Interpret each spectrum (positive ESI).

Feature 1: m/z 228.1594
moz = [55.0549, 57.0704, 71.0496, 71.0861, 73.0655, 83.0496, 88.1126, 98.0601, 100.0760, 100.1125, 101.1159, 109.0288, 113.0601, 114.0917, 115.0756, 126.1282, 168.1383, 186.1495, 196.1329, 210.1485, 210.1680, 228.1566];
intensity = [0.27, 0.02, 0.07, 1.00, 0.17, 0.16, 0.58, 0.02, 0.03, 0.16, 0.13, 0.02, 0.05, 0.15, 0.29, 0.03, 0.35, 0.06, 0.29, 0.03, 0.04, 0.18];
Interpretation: Composition C12H22NO3+; not identified further. Elutes at 5.0 min.
Fragment ions: m/z 55.0549 C4H7+; m/z 71.0496 C4H7O+; m/z 71.0861 C5H11+; m/z 73.0655 C4H9O+; m/z 83.0496 C5H7O+; m/z 88.1126 C5H14N+; m/z 100.1125 C6H14N+; m/z 113.0601 C6H9O2+; m/z 114.0917 C6H12NO+; m/z 115.0756 C6H11O2+; m/z 168.1383 C10H18NO+ loss of C2H4O2; m/z 186.1495 C10H20NO2+ loss of C2H2O; m/z 196.1329 C11H18NO2+ loss of CH4O

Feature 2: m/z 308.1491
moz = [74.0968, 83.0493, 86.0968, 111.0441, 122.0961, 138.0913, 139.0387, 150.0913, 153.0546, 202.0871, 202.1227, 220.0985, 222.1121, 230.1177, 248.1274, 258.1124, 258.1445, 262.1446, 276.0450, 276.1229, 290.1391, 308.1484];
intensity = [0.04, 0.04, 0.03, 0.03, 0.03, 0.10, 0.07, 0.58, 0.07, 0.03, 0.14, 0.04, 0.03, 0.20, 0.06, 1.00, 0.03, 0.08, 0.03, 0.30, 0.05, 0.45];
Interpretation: Ion C16H22NO5+, likely [M+H]+ of C16H21NO5; structure open. Elutes at 5.0 min.
Fragment ions: m/z 138.0913 C8H12NO+; m/z 139.0387 C7H7O3+; m/z 150.0913 C9H12NO+; m/z 153.0546 C8H9O3+; m/z 202.1227 C13H16NO+; m/z 230.1177 C14H16NO2+ loss of C2H6O3; m/z 258.1124 C15H16NO3+ loss of CH6O2; m/z 262.1446 C15H20NO3+ loss of CH2O2; m/z 276.1229 C15H18NO4+ loss of CH4O; m/z 290.1391 C16H20NO4+ loss of H2O; m/z 308.1484 C16H22NO5+ precursor

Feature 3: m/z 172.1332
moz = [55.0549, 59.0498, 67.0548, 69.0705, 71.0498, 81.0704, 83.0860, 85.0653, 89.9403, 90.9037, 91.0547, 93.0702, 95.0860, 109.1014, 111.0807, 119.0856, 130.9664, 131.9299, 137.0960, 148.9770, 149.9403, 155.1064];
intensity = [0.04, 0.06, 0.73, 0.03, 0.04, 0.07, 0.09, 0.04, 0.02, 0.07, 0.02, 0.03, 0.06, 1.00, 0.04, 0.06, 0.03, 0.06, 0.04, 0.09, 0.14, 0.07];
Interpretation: Composition C9H18NO2+; not identified further. Elutes at 5.0 min.
Fragment ions: m/z 55.0549 C4H7+; m/z 59.0498 C3H7O+; m/z 67.0548 C5H7+; m/z 81.0704 C6H9+ loss of C3H9NO2; m/z 83.0860 C6H11+ loss of C3H7NO2; m/z 95.0860 C7H11+ loss of C2H7NO2; m/z 109.1014 C8H13+ loss of CH5NO2; m/z 119.0856 C9H11+ loss of 2 H2O + NH3; m/z 137.0960 C9H13O+ loss of H2O + NH3; m/z 155.1064 C9H15O2+ loss of NH3

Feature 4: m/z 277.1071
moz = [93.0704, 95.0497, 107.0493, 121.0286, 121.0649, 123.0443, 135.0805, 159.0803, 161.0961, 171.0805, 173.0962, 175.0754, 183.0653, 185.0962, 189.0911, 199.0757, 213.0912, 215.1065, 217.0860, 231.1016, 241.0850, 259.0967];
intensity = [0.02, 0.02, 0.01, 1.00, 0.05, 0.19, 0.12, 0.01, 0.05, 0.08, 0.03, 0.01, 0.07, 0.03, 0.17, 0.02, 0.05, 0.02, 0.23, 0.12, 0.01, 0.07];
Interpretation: Ion C15H17O5+, likely [M+H]+ of C15H16O5; structure open. Elutes at 5.1 min.
Fragment ions: m/z 121.0286 C7H5O2+; m/z 121.0649 C8H9O+; m/z 123.0443 C7H7O2+; m/z 135.0805 C9H11O+; m/z 161.0961 C11H13O+; m/z 171.0805 C12H11O+; m/z 183.0653 C9H11O4+ loss of C6H6O; m/z 189.0911 C12H13O2+ loss of C3H4O3; m/z 213.0912 C14H13O2+ loss of CH2O2 + H2O; m/z 217.0860 C13H13O3+ loss of C2H4O2; m/z 231.1016 C14H15O3+ loss of CH2O2; m/z 259.0967 C15H15O4+ loss of H2O

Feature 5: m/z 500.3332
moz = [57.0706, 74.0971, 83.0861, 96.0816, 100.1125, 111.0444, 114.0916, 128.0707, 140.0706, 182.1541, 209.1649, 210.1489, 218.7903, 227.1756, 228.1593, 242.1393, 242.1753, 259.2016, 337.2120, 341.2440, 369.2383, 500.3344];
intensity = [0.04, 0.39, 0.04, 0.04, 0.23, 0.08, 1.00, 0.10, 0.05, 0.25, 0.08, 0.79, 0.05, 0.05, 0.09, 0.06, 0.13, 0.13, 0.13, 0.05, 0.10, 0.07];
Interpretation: Ion C25H46N3O7+, likely [M+H]+ of C25H45N3O7; structure open. Elutes at 5.2 min.
Fragment ions: m/z 57.0706 C4H9+; m/z 74.0971 C4H12N+; m/z 100.1125 C6H14N+; m/z 111.0444 C6H7O2+; m/z 114.0916 C6H12NO+; m/z 128.0707 C6H10NO2+; m/z 140.0706 C7H10NO2+; m/z 182.1541 C11H20NO+; m/z 209.1649 C12H21N2O+; m/z 210.1489 C12H20NO2+; m/z 227.1756 C12H23N2O2+; m/z 228.1593 C12H22NO3+; m/z 242.1393 C12H20NO4+; m/z 242.1753 C13H24NO3+; m/z 259.2016 C13H27N2O3+; m/z 337.2120 C18H29N2O4+; m/z 341.2440 C18H33N2O4+; m/z 369.2383 C19H33N2O5+; m/z 500.3344 C25H46N3O7+ precursor

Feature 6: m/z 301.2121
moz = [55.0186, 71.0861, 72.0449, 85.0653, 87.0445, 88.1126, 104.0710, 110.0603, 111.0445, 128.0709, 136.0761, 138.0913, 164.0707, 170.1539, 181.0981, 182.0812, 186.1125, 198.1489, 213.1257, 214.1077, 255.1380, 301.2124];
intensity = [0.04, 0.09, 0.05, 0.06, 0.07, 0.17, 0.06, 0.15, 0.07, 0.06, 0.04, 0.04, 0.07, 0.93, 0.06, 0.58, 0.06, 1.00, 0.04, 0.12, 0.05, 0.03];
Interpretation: Composition C15H29N2O4+; not identified further. Elutes at 5.2 min.
Fragment ions: m/z 71.0861 C5H11+; m/z 72.0449 C3H6NO+; m/z 85.0653 C5H9O+; m/z 87.0445 C4H7O2+; m/z 88.1126 C5H14N+; m/z 104.0710 C4H10NO2+; m/z 110.0603 C6H8NO+; m/z 111.0445 C6H7O2+; m/z 128.0709 C6H10NO2+; m/z 136.0761 C8H10NO+; m/z 164.0707 C9H10NO2+; m/z 170.1539 C10H20NO+; m/z 186.1125 C9H16NO3+; m/z 198.1489 C11H20NO2+; m/z 214.1077 C10H16NO4+ loss of C5H13N; m/z 301.2124 C15H29N2O4+ precursor

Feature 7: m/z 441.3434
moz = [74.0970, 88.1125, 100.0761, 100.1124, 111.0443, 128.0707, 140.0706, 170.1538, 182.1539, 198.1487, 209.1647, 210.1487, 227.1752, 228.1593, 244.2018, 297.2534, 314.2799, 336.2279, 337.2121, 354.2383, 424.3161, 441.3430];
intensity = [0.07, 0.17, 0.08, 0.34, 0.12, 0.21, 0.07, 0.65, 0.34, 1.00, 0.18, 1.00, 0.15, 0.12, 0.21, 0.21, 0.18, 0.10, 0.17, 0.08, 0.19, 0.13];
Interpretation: Ion C23H45N4O4+, likely [M+H]+ of C23H44N4O4; structure open. Elutes at 5.2 min.
Fragment ions: m/z 74.0970 C4H12N+; m/z 88.1125 C5H14N+; m/z 100.0761 C5H10NO+; m/z 100.1124 C6H14N+; m/z 111.0443 C6H7O2+; m/z 128.0707 C6H10NO2+; m/z 140.0706 C7H10NO2+; m/z 170.1538 C10H20NO+; m/z 182.1539 C11H20NO+; m/z 198.1487 C11H20NO2+; m/z 209.1647 C12H21N2O+; m/z 210.1487 C12H20NO2+; m/z 227.1752 C12H23N2O2+; m/z 228.1593 C12H22NO3+; m/z 244.2018 C12H26N3O2+; m/z 297.2534 C17H33N2O2+; m/z 441.3430 C23H45N4O4+ precursor

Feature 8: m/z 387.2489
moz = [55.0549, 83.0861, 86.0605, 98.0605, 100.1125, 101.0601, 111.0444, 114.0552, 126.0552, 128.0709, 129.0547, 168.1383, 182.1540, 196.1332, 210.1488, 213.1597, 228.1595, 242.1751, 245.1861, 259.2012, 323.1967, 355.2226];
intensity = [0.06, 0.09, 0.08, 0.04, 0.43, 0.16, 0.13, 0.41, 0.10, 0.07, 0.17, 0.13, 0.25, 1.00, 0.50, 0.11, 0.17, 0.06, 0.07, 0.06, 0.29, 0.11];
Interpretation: Ion C19H35N2O6+, likely [M+H]+ of C19H34N2O6; structure open. Elutes at 5.3 min.
Fragment ions: m/z 55.0549 C4H7+; m/z 83.0861 C6H11+; m/z 86.0605 C4H8NO+; m/z 98.0605 C5H8NO+; m/z 100.1125 C6H14N+; m/z 101.0601 C5H9O2+; m/z 111.0444 C6H7O2+; m/z 114.0552 C5H8NO2+; m/z 126.0552 C6H8NO2+; m/z 128.0709 C6H10NO2+; m/z 129.0547 C6H9O3+; m/z 168.1383 C10H18NO+; m/z 182.1540 C11H20NO+; m/z 196.1332 C11H18NO2+; m/z 210.1488 C12H20NO2+; m/z 213.1597 C11H21N2O2+; m/z 228.1595 C12H22NO3+; m/z 242.1751 C13H24NO3+; m/z 245.1861 C12H25N2O3+; m/z 323.1967 C17H27N2O4+ loss of C2H8O2; m/z 355.2226 C18H31N2O5+ loss of CH4O

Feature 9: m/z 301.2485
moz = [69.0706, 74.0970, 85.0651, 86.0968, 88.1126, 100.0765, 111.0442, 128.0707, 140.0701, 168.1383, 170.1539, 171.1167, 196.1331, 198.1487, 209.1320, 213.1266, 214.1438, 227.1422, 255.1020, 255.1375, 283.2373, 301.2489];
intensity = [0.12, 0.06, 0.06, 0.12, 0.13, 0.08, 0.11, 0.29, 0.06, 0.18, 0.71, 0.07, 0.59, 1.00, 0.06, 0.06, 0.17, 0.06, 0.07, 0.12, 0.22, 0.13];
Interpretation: Ion C16H33N2O3+, likely [M+H]+ of C16H32N2O3; structure open. Class: Fatty Acyls. Elutes at 5.3 min.
Fragment ions: m/z 69.0706 C5H9+; m/z 74.0970 C4H12N+; m/z 85.0651 C5H9O+; m/z 86.0968 C5H12N+; m/z 88.1126 C5H14N+; m/z 100.0765 C5H10NO+; m/z 111.0442 C6H7O2+; m/z 128.0707 C6H10NO2+; m/z 140.0701 C7H10NO2+; m/z 168.1383 C10H18NO+; m/z 170.1539 C10H20NO+; m/z 198.1487 C11H20NO2+; m/z 214.1438 C11H20NO3+ loss of C5H13N; m/z 301.2489 C16H33N2O3+ precursor
Ranked candidates for C16H32N2O3 [M+H]+: CCCCCNC(=O)CCCCC(=O)NCCCCCO (in silico), p=18%; other, p=82%

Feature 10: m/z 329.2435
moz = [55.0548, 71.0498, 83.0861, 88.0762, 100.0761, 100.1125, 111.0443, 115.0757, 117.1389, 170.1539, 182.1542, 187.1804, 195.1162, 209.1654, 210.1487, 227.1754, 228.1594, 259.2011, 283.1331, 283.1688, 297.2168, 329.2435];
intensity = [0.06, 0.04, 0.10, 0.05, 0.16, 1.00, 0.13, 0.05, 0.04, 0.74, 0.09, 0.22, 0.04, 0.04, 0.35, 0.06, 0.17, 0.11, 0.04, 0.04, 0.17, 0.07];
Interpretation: Ion C17H33N2O4+, likely [M+H]+ of C17H32N2O4; structure open. Elutes at 5.4 min.
Fragment ions: m/z 55.0548 C4H7+; m/z 71.0498 C4H7O+; m/z 83.0861 C6H11+; m/z 88.0762 C4H10NO+; m/z 100.0761 C5H10NO+; m/z 100.1125 C6H14N+; m/z 111.0443 C6H7O2+; m/z 115.0757 C6H11O2+; m/z 117.1389 C6H17N2+; m/z 170.1539 C10H20NO+; m/z 182.1542 C11H20NO+; m/z 187.1804 C10H23N2O+; m/z 209.1654 C12H21N2O+; m/z 210.1487 C12H20NO2+; m/z 227.1754 C12H23N2O2+; m/z 228.1594 C12H22NO3+; m/z 329.2435 C17H33N2O4+ precursor

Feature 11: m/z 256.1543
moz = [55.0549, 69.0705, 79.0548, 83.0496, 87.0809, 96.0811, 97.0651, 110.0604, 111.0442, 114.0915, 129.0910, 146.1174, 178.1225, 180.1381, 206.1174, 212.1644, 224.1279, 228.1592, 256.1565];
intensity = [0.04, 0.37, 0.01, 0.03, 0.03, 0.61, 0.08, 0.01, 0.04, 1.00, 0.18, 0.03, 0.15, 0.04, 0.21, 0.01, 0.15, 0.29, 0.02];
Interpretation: Composition C13H22NO4+; not identified further. Elutes at 5.4 min.
Fragment ions: m/z 69.0705 C5H9+; m/z 96.0811 C6H10N+; m/z 97.0651 C6H9O+; m/z 111.0442 C6H7O2+; m/z 114.0915 C6H12NO+; m/z 129.0910 C7H13O2+; m/z 178.1225 C11H16NO+ loss of C2H6O3; m/z 180.1381 C11H18NO+ loss of C2H4O3; m/z 206.1174 C12H16NO2+ loss of CH6O2; m/z 224.1279 C12H18NO3+ loss of CH4O; m/z 228.1592 C12H22NO3+ loss of CO; m/z 256.1565 C13H22NO4+ precursor

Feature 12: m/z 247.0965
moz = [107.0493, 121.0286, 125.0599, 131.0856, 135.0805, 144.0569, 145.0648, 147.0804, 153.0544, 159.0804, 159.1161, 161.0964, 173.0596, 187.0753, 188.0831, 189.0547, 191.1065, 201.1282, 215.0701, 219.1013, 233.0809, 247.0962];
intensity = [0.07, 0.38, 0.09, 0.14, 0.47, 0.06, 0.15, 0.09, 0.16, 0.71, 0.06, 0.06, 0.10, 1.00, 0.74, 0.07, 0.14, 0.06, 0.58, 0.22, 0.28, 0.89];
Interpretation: Composition C14H15O4+; not identified further. Possibly formed in the source. Elutes at 5.4 min.
Fragment ions: m/z 107.0493 C7H7O+; m/z 121.0286 C7H5O2+; m/z 125.0599 C7H9O2+; m/z 131.0856 C10H11+; m/z 135.0805 C9H11O+; m/z 145.0648 C10H9O+; m/z 147.0804 C10H11O+; m/z 153.0544 C8H9O3+ loss of C6H6O; m/z 159.0804 C11H11O+ loss of C3H4O3; m/z 161.0964 C11H13O+ loss of C3H2O3; m/z 173.0596 C11H9O2+ loss of C3H6O2; m/z 187.0753 C12H11O2+ loss of C2H4O2; m/z 188.0831 C12H12O2+•; m/z 189.0547 C11H9O3+ loss of C3H6O; m/z 191.1065 C12H15O2+ loss of C2O2; m/z 215.0701 C13H11O3+ loss of CH4O; m/z 219.1013 C13H15O3+ loss of CO; m/z 233.0809 C13H13O4+ loss of CH2; m/z 247.0962 C14H15O4+ precursor

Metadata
Source given for the study: environmental samples
Instrument: Q Exactive
Method: LC-MS/MS positive mode, Q Exactive
Material: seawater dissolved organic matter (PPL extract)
Setting: shipboard incubation experiment
Title: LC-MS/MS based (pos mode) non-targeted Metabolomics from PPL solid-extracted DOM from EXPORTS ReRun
